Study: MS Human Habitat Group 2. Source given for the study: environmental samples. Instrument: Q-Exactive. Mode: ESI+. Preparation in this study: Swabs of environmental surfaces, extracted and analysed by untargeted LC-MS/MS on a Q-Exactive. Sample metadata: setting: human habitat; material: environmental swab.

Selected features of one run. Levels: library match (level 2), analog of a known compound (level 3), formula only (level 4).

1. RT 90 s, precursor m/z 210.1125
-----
93.0704 ... 2 "C7H9+"
95.0497 ... 2 "C6H7O+"
95.0860 ... 2 "C7H11+"
96.0449 ... 32 "C5H6NO+"
97.0651 ... 2 "C6H9O+"
99.0445 ... 2 "C5H7O2+"
109.0651 ... 3 "C7H9O+"
120.0810 ... 7 "C8H10N+ loss of C3H6O3"
121.0651 ... 4 "C8H9O+ loss of C3H7NO2"
123.0807 ... 2 "C8H11O+ loss of C3H5NO2"
136.0758 ... 15 "C8H10NO+ loss of C3H6O2"
147.0806 ... 2 "C10H11O+ loss of CH5NO2"
149.0599 ... 3 "C9H9O2+ loss of C2H7NO"
151.0754 ... 6 "C9H11O2+ loss of C2H5NO"
153.0914 ... 2 "C9H13O2+ loss of C2H3NO"
165.0907 ... 2 "C10H13O2+ loss of CH3NO"
166.0860 ... 2 "C9H12NO2+ loss of C2H4O"
167.0703 ... 2 "C9H11O3+ loss of C2H5N"
184.0967 ... 2 "C9H14NO3+ loss of C2H2"
193.0848 ... 4
194.0800 ... 2
210.1125 ... 100 "precursor"
-----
C11H16NO3+; most likely C11H15NO3 as [M+H]+. No structure assigned.
Structure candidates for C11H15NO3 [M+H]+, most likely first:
- Tyrosine ethyl ester, CCOC(=O)C(N)Cc1ccc(O)cc1, p=46%
- other, p=54%

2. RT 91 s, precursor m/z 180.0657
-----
79.0548 ... 6 "C6H7+"
80.0501 ... 5 "C5H6N+"
83.0498 ... 4 "C5H7O+ loss of C4H3NO2"
93.0704 ... 9 "C7H9+ loss of C2HNO3"
95.0496 ... 7 "C6H7O+ loss of C3H3NO2"
99.0446 ... 4 "C5H7O2+ loss of C4H3NO"
106.0655 ... 19 "C7H8N+ loss of C2H2O3"
107.0859 ... 4
108.0447 ... 100 "C6H6NO+ loss of C3H4O2"
109.0481 ... 8
121.0650 ... 9 "C8H9O+ loss of CHNO2"
123.0443 ... 5 "C7H7O2+ loss of C2H3NO"
134.0601 ... 40 "C8H8NO+ loss of CH2O2"
135.0805 ... 10
136.0756 ... 4 "C8H10NO+ loss of CO2"
139.0754 ... 5
152.0706 ... 60 "C8H10NO2+ loss of CO"
153.0742 ... 6
163.0751 ... 6
180.0654 ... 11 "precursor"
-----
Ion formula C9H10NO3+; adduct and structure open.
Structure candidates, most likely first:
- 2-[2-formyl-5-(hydroxymethyl)pyrrol-1-yl]propanoic acid, CC(C(=O)O)n1c(C=O)ccc1CO as [M+H-H2O]+ (in silico), p=17%
- CC1C(=O)OCc2ccc(C=O)n21 as [M+H]+, p=4%
- other, p=79%

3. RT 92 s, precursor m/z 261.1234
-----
84.0814 ... 5
86.0970 ... 9
98.0605 ... 19 "C5H8NO+"
104.0532 ... 5
107.0495 ... 24 "C7H7O+"
136.0758 ... 98 "C8H10NO+"
137.0793 ... 10
147.0442 ... 6 "C9H7O2+"
154.0737 ... 6
155.0815 ... 17 "C7H11N2O2+"
200.1646 ... 5
233.1285 ... 9 "C13H17N2O2+ loss of CO"
261.1233 ... 100 "precursor"
-----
Formula C14H16N2O3, ion [M+H]+. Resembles cyclo(tyrosyl-prolyl) (C1CCC2C(O)=NC(Cc3ccc(O)cc3)C(=O)N12) but not peak for peak; possibly an isomer. (Carboxylic acids and derivatives)

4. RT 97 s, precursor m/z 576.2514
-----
84.0449 ... 8
84.0814 ... 11
85.0290 ... 52 "C4H5O2+"
86.0970 ... 19
97.0288 ... 17 "C5H5O2+"
99.0455 ... 11
101.0603 ... 11 "C5H9O2+"
103.0394 ... 52 "C4H7O3+"
109.0287 ... 11 "C6H5O2+"
127.0391 ... 100 "C6H7O3+"
129.1023 ... 17
130.0502 ... 7
145.0495 ... 51 "C6H9O4+"
147.0764 ... 10
163.0600 ... 38 "C6H11O5+"
235.1183 ... 7 "C10H19O6+"
259.1172 ... 35 "C12H19O6+"
271.0813 ... 9 "C12H15O7+"
289.0927 ... 8 "C12H17O8+"
307.1018 ... 12 "C12H19O9+"
361.1490 ... 10
379.1586 ... 13 "C16H27O10+"
-----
C22H42NO16+; most likely C22H38O16 as [M+NH4]+. No structure assigned.

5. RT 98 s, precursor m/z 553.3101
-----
86.0970 ... 6 "C5H12N+"
110.0716 ... 100 "C5H8N3+"
111.0749 ... 5
143.1179 ... 7 "C7H15N2O+"
207.0876 ... 6 "C9H11N4O2+"
235.0822 ... 5
246.1447 ... 4 "C10H20N3O4+"
252.1089 ... 15
253.0915 ... 7
290.1609 ... 25
291.1646 ... 5
308.1713 ... 24
309.1740 ... 4
383.2034 ... 18 "C16H27N6O5+"
384.2067 ... 4
422.2145 ... 7 "C18H28N7O5+"
423.1993 ... 6 "C18H27N6O6+"
536.2840 ... 5 "C24H38N7O7+ loss of NH3"
553.3091 ... 23 "precursor"
-----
Ion C24H41N8O7+; neutral C24H40N8O7, RDBE 9; structure open.

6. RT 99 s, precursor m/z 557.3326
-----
86.0969 ... 12 "C5H12N+"
110.0715 ... 4 "C5H8N3+"
127.0391 ... 5 "C6H7O3+"
129.1025 ... 4 "C6H13N2O+"
130.0500 ... 8 "C5H8NO3+"
147.0764 ... 31 "C5H11N2O3+"
185.1648 ... 12 "C10H21N2O+"
199.1079 ... 4 "C9H15N2O3+"
213.1596 ... 11 "C11H21N2O2+"
227.1024 ... 6 "C10H15N2O4+"
244.1291 ... 100 "C10H18N3O4+"
245.1326 ... 13
345.1767 ... 18 "C14H25N4O6+"
-----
C25H45N6O8+; most likely C25H44N6O8 as [M+H]+. No structure assigned. Likely class: Polypeptides.

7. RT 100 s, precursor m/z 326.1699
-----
84.0449 ... 26 "C4H6NO+"
84.0813 ... 17 "C5H10N+"
86.0969 ... 36 "C5H12N+"
89.0602 ... 15 "C4H9O2+"
106.0514 ... 10
110.0716 ... 21 "C5H8N3+"
116.0709 ... 13 "C5H10NO2+"
117.0912 ... 11 "C6H13O2+"
118.0865 ... 80 "C5H12NO2+"
120.0811 ... 11 "C8H10N+"
127.0391 ... 8 "C6H7O3+"
129.1023 ... 13 "C6H13N2O+"
133.0860 ... 14
181.0971 ... 100 "C9H13N2O2+"
182.1010 ... 11
197.1033 ... 9
209.0920 ... 74 "C10H13N2O3+"
210.0949 ... 10
214.1297 ... 9
215.1387 ... 12 "C10H19N2O3+"
283.1750 ... 16
326.1695 ... 13 "precursor"
-----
C15H24N3O5+; most likely C15H23N3O5 as [M+H]+. No structure assigned.

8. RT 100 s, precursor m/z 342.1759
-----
81.0340 ... 5 "C5H5O+"
81.0705 ... 4 "C6H9+"
84.0450 ... 6
84.0813 ... 11
85.0289 ... 9 "C4H5O2+"
86.0970 ... 43
87.0446 ... 13 "C4H7O2+"
89.0602 ... 4 "C4H9O2+"
97.0288 ... 5 "C5H5O2+"
99.0809 ... 16 "C6H11O+"
109.0651 ... 8 "C7H9O+"
116.0709 ... 10
117.0913 ... 100 "C6H13O2+"
118.0943 ... 8
127.0392 ... 5 "C6H7O3+"
127.0755 ... 41 "C7H11O2+"
129.1023 ... 10
144.0810 ... 5
144.1019 ... 15
163.0964 ... 19 "C7H15O4+"
181.0495 ... 47 "C9H9O4+"
244.1656 ... 6
-----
Ion formula C13H28NO9+; adduct and structure open.

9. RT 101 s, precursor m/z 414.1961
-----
84.0813 ... 7
85.0290 ... 55 "C4H5O2+"
86.0970 ... 27
97.0289 ... 16 "C5H5O2+"
99.0445 ... 14 "C5H7O2+"
101.0601 ... 14 "C5H9O2+"
103.0394 ... 70 "C4H7O3+"
109.0287 ... 12 "C6H5O2+"
116.0709 ... 18
127.0391 ... 100 "C6H7O3+"
128.0426 ... 7
129.1023 ... 10
136.0619 ... 7
145.0495 ... 49 "C6H9O4+"
163.0600 ... 38 "C6H11O5+"
169.0609 ... 9
186.0873 ... 27
187.0599 ... 7 "C8H11O5+"
215.1389 ... 7
229.1545 ... 9
259.1175 ... 32
307.1017 ... 9
-----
Ion formula C16H32NO11+; adduct and structure open.

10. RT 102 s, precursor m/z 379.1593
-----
81.0340 ... 20 "C5H5O+"
85.0290 ... 55 "C4H5O2+"
86.0970 ... 11
97.0288 ... 45 "C5H5O2+"
99.0445 ... 28 "C5H7O2+"
101.0601 ... 64 "C5H9O2+"
103.0393 ... 52 "C4H7O3+"
109.0287 ... 25 "C6H5O2+"
127.0391 ... 100 "C6H7O3+"
128.0424 ... 7
129.1023 ... 8
145.0495 ... 15 "C6H9O4+"
157.0859 ... 8 "C8H13O3+"
169.0857 ... 6 "C9H13O3+"
181.0861 ... 6 "C10H13O3+"
187.0601 ... 7 "C8H11O5+"
199.0962 ... 12 "C10H15O4+"
221.1031 ... 6 "C9H17O6+"
249.0980 ... 6 "C10H17O7+"
259.1175 ... 27 "C12H19O6+"
260.1208 ... 5
287.1272 ... 6
-----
Precursor ion composition C16H27O10+; no structure assigned.

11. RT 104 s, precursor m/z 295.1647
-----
86.0970 ... 11 "C5H12N+"
91.0547 ... 4 "C7H7+"
119.0493 ... 5 "C8H7O+"
120.0810 ... 5 "C8H10N+"
136.0758 ... 100 "C8H10NO+"
137.0792 ... 10
150.0775 ... 7
-----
[M+H]+ of H-Tyr-Leu-OH (C15H22N2O4); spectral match. CC(C)CC(NC(=O)C(N)Cc1ccc(O)cc1)C(=O)O Alternative with the same formula: H-Tyr-Ile-OH (CCC(C)C(NC(=O)C(N)Cc1ccc(O)cc1)C(=O)O). Belongs to Organic acids and derivatives / Carboxylic acids and derivatives.

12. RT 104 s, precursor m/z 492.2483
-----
84.0449 ... 18 "C4H6NO+"
84.0814 ... 22 "C5H10N+"
86.0970 ... 100 "C5H12N+"
102.0553 ... 15 "C4H8NO2+"
104.0532 ... 40 "C4H10NS+"
110.0717 ... 23 "C5H8N3+"
113.0712 ... 29 "C5H9N2O+"
116.0709 ... 30 "C5H10NO2+"
120.0810 ... 19 "C8H10N+"
129.1023 ... 33 "C6H13N2O+"
136.0773 ... 18
139.0391 ... 14 "C7H7O3+"
142.1226 ... 12 "C8H16NO+"
161.0744 ... 23 "C6H13N2OS+"
187.1442 ... 23 "C9H19N2O2+"
189.0696 ... 27
197.1287 ... 25 "C10H17N2O2+"
215.1424 ... 20 "C15H19O+"
254.1501 ... 39 "C12H20N3O3+"
265.1551 ... 18 "C14H21N2O3+"
272.1599 ... 14 "C12H22N3O4+"
327.2021 ... 18 "C15H27N4O4+"
-----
C20H38N5O7S+; most likely C20H37N5O7S as [M+H]+. No structure assigned.

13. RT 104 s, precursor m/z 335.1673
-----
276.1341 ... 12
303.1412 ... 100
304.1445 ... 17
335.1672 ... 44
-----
Unassigned.

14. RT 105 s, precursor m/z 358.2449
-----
84.0449 ... 16 "C4H6NO+"
84.0813 ... 13 "C5H10N+"
86.0969 ... 100 "C5H12N+"
87.0446 ... 98 "C4H7O2+"
89.0602 ... 10
102.0553 ... 10 "C4H8NO2+"
118.0865 ... 9 "C5H12NO2+"
129.1025 ... 17 "C6H13N2O+"
131.0703 ... 17 "C6H11O3+"
132.1019 ... 78 "C6H14NO2+"
159.0652 ... 10 "C7H11O4+"
175.0962 ... 25 "C8H15O4+"
182.1287 ... 27 "C9H16N3O+"
183.1128 ... 70 "C9H15N2O2+"
200.1390 ... 13 "C9H18N3O2+"
201.1235 ... 48 "C9H17N2O3+"
210.1237 ... 10 "C10H16N3O2+"
211.1074 ... 13 "C10H15N2O3+"
216.1228 ... 46 "C10H18NO4+"
229.1178 ... 11 "C10H17N2O4+"
263.1486 ... 10
341.2178 ... 17 "C16H29N4O4+ loss of NH3"
-----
Formula C16H31N5O4 ([M+H]+), rings plus double bonds: 4. No structure assigned.

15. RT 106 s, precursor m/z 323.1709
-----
86.0969 ... 7 "C5H12N+"
112.0872 ... 7 "C5H10N3+"
129.1135 ... 11 "C5H13N4+"
145.0283 ... 18 "C9H5O2+"
147.1239 ... 6 "C5H15N4O+"
177.0546 ... 100 "C10H9O3+"
178.0579 ... 13
246.1123 ... 4 "C14H16NO3+ loss of CH7N3O"
305.1605 ... 18 "C15H21N4O3+ loss of H2O"
323.1714 ... 58 "precursor"
-----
C15H23N4O4+; most likely C15H22N4O4 as [M+H]+. No structure assigned. Likely class: Cinnamic acids and derivatives.

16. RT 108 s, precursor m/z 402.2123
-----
81.0704 ... 6 "C6H9+"
84.0449 ... 5 "C4H6NO+"
84.0814 ... 11 "C5H10N+"
86.0970 ... 51 "C5H12N+"
102.0918 ... 5 "C5H12NO+"
110.0716 ... 4
116.0709 ... 5 "C5H10NO2+"
123.1170 ... 26 "C9H15+"
129.1023 ... 9
139.0390 ... 7 "C7H7O3+"
145.0496 ... 20 "C6H9O4+"
157.1335 ... 4
162.0761 ... 6 "C6H12NO4+"
185.1282 ... 4
202.1073 ... 100 "C9H16NO4+"
203.1108 ... 11
402.2120 ... 50 "precursor"
-----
C19H32NO8+; most likely C19H31NO8 as [M+H]+. No structure assigned. Likely class: Carboxylic acids and derivatives.
Structure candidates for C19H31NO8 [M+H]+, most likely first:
- CC1(C)CC(OC(=O)CCC(=O)O)CC(C)(C)N1CCOC(=O)CCC(=O)O (in silico), p=22%
- other, p=78%

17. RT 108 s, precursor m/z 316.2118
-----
81.0705 ... 6 "C6H9+"
102.0917 ... 100 "C5H12NO+"
103.0950 ... 7
115.0392 ... 5 "C5H7O3+"
123.1170 ... 21 "C9H15+"
316.2116 ... 55 "precursor"
-----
C16H30NO5+; most likely C16H29NO5 as [M+H]+. No structure assigned. Likely class: Fatty Acyls.
Structure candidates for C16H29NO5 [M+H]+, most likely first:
- COC(=O)CCC(=O)OCCN1C(C)(C)CC(O)CC1(C)C, p=11%
- CC1(C)CC(OC(=O)CCCC(=O)O)CC(C)(C)N1CCO (in silico), p=3%
- COC(=O)CCC(=O)OC1CC(C)(C)N(CCO)C(C)(C)C1 (in silico), p=3%
- other, p=83%

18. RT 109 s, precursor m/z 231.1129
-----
118.0501 ... 10
130.0652 ... 17 "C9H8N+ indolylmethyl (quinolinium)"
144.0809 ... 7 "C10H10N+ loss of C3H5NO2"
146.0600 ... 12 "C9H8NO+ loss of C4H7NO"
154.0651 ... 6 "C11H8N+ loss of C2H7NO2"
158.0964 ... 100 "C11H12N+ loss of C2H3NO2"
159.1000 ... 13
168.0807 ... 17 "C12H10N+ loss of CH5NO2"
188.0705 ... 33 "C11H10NO2+ loss of C2H5N"
189.0740 ... 5
214.0862 ... 31 "C13H12NO2+ loss of NH3"
215.0895 ... 6
231.1128 ... 20 "precursor"
-----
Neutral formula C13H14N2O2 ([M+H]+); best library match Tetrahydroharman-3-carboxylic acid, SMILES CC1NC(C(=O)O)Cc2c1[nH]c1ccccc21. Compound class: Alkaloids and derivatives / Harmala alkaloids.

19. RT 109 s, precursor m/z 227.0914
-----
95.0496 ... 8 "C6H7O+"
99.0445 ... 8 "C5H7O2+"
109.0650 ... 11 "C7H9O+"
125.0598 ... 6 "C7H9O2+"
137.0598 ... 7 "C8H9O2+ loss of C3H6O3"
139.0754 ... 17 "C8H11O2+ loss of C3H4O3"
151.0754 ... 7 "C9H11O2+ loss of C2H4O3"
152.0468 ... 9
155.0702 ... 6 "C8H11O3+ loss of C3H4O2"
163.0388 ... 8 "C9H7O3+ loss of C2H8O2"
166.0624 ... 21 "C9H10O3+•"
167.0702 ... 100 "C9H11O3+ loss of C2H4O2"
168.0736 ... 11
178.0624 ... 62 "C10H10O3+•"
179.0661 ... 10
181.0851 ... 13 "C10H13O3+ loss of CH2O2"
181.0974 ... 25
183.0652 ... 7 "C9H11O4+ loss of C2H4O"
195.0651 ... 22 "C10H11O4+ loss of CH4O"
209.0808 ... 47 "C11H13O4+ loss of H2O"
210.0841 ... 8
227.0913 ... 21 "precursor"
-----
Ion formula C11H15O5+; adduct and structure open.

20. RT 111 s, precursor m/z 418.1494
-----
84.0814 ... 4 "C5H10N+"
86.0970 ... 32 "C5H12N+"
110.0716 ... 7
116.0708 ... 23 "C5H10NO2+"
123.0442 ... 13 "C7H7O2+"
129.1023 ... 5
139.0389 ... 9 "C7H7O3+"
147.0440 ... 7 "C9H7O2+"
151.0390 ... 57 "C8H7O3+"
163.0388 ... 4 "C9H7O3+"
165.0545 ... 5 "C9H9O3+"
181.0492 ... 6 "C9H9O4+"
193.0496 ... 5 "C10H9O4+"
201.1234 ... 5
303.0861 ... 100 "C16H15O6+"
304.0895 ... 15
-----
C21H24NO8+; most likely C21H23NO8 as [M+H]+. No structure assigned. Likely class: Flavonoids.
Structure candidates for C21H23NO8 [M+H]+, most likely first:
- O=C(O)C1CCCN1Cc1c(O)cc(O)c2c1OC(c1ccc(O)c(O)c1)C(O)C2 (in silico), p=17%
- other, p=83%

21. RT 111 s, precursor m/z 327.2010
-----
89.0602 ... 100 "C4H9O2+"
90.0635 ... 5
133.0860 ... 60
134.0893 ... 4
177.1121 ... 13 "C8H17O4+"
327.2011 ... 8 "precursor"
-----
Ion formula C14H31O8+; adduct and structure open. Likely class: Organooxygen compounds.

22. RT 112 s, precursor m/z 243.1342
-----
84.0449 ... 64 "C4H6NO+"
86.0969 ... 100 "C5H12N+"
87.1002 ... 6
95.0496 ... 6
129.0659 ... 36 "C5H9N2O2+"
132.1019 ... 46 "C6H14NO2+"
169.1334 ... 5 "C9H17N2O+ loss of C2H2O3"
197.1284 ... 89 "C10H17N2O2+ loss of CH2O2"
198.1317 ... 13
243.1341 ... 11 "precursor"
-----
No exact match. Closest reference: Pyroglutamylvaline, CC(C)C(NC(=O)C1CCC(=O)N1)C(=O)O ([M+H]+ 229.1183), shifted by +14.0157 (+CH2). Formula C11H18N2O4, [M+H]+. Probably one more CH2 (methylated form or homolog); the site is not known. The formula is firmer than the structure.

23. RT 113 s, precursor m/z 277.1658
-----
114.1028 ... 30 "C5H12N3+"
115.0868 ... 12 "C5H11N2O+"
147.0440 ... 100 "C9H7O2+"
148.0473 ... 11
217.1334 ... 13 "C13H17N2O+ loss of CH4N2O"
218.1176 ... 15 "C13H16NO2+ loss of CH5N3"
260.1391 ... 23 "C14H18N3O2+ loss of NH3"
261.1426 ... 4
277.1657 ... 96 "precursor"
-----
C14H20N4O2, [M+H]+: Coumaroyl agmatine or an isomer (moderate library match). NC(N)=NCCCCNC(=O)C=Cc1ccc(O)cc1. Compound class: Phenylpropanoids and polyketides > Cinnamic acids and derivatives.

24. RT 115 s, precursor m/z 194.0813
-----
80.0500 ... 14 "C5H6N+"
87.0446 ... 71 "C4H7O2+"
107.0494 ... 10 "C7H7O+ loss of C3H5NO2"
108.0447 ... 60 "C6H6NO+ loss of C4H6O2"
109.0480 ... 4
120.0809 ... 6 "C8H10N+ loss of C2H2O3"
135.0441 ... 4 "C8H7O2+ loss of C2H5NO"
135.0805 ... 11 "C9H11O+ loss of CHNO2"
136.0756 ... 46 "C8H10NO+ loss of C2H2O2"
137.0791 ... 5
148.0755 ... 11 "C9H10NO+ loss of CH2O2"
163.0753 ... 7
164.0703 ... 10 "C9H10NO2+ loss of CH2O"
166.0862 ... 100 "C9H12NO2+ loss of CO"
167.0700 ... 6 "C9H11O3+ loss of HCN"
167.0893 ... 12
194.0808 ... 5 "precursor"
-----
Ion formula C10H12NO3+; adduct and structure open.
Structure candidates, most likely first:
- 4-[2-formyl-5-(hydroxymethyl)pyrrol-1-yl]butanoic acid, O=Cc1ccc(CO)n1CCCC(=O)O as [M+H-H2O]+, p=49%
- CCC1C(=O)OCc2ccc(C=O)n21 as [M+H]+, p=9%
- other, p=42%

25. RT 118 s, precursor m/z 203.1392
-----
79.0548 ... 4 "C6H7+"
81.0704 ... 5 "C6H9+"
83.0497 ... 6 "C5H7O+"
85.0402 ... 16 "C3H5N2O+"
86.0970 ... 4 "C5H12N+"
87.0558 ... 24 "C3H7N2O+"
89.0350 ... 23 "C2H5N2O2+"
97.1016 ... 4 "C7H13+"
99.0808 ... 17 "C6H11O+"
100.1124 ... 3 "C6H14N+"
107.0858 ... 9 "C8H11+ loss of CH8N2O3"
114.1280 ... 35 "C7H16N+ loss of C2H3NO3"
115.1315 ... 3
124.1122 ... 6 "C8H14N+ loss of CH5NO3"
125.0962 ... 14 "C8H13O+ loss of CH6N2O2"
128.1071 ... 4 "C7H14NO+ loss of C2H5NO2"
142.1227 ... 56 "C8H16NO+ loss of CH3NO2"
143.1068 ... 12 "C8H15O2+ loss of CH4N2O"
143.1259 ... 5
168.1018 ... 7 "C9H14NO2+ loss of H2O + NH3"
185.1286 ... 3 "C9H17N2O2+ loss of H2O"
203.1390 ... 100 "precursor"
-----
Ion formula C9H19N2O3+; adduct and structure open.
